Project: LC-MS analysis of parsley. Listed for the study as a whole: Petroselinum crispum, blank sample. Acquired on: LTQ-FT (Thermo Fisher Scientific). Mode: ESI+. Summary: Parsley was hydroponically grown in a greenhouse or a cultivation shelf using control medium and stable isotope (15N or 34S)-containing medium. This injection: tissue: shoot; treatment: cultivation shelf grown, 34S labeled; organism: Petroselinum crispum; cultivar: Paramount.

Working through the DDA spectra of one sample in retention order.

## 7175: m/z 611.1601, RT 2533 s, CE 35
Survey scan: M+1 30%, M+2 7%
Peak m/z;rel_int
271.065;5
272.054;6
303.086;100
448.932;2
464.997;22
Ion formula C27H31O16+; adduct and structure open. (p = 0.95).
Assigned peaks: 303.086 C16H15O6+ | 271.065 C8H15O10+

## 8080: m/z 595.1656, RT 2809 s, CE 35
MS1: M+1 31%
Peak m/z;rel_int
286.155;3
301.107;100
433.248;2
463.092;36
Ion formula C27H31O15+; adduct and structure open. (p = 0.97).
Assigned peaks: 301.107 C17H17O5+

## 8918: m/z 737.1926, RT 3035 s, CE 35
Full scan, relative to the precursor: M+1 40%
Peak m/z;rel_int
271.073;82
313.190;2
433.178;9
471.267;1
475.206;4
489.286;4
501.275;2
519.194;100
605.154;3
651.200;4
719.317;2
Ion C24H42N4O18PS+; neutral C24H41N4O18PS, RDBE 7; structure open.

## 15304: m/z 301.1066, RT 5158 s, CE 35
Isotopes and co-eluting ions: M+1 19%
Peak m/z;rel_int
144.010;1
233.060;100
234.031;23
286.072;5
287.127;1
Tentative composition C17H17O5+. (p = 0.51).
Assigned peaks: 233.060 C16H9O2+ loss of CH8O3
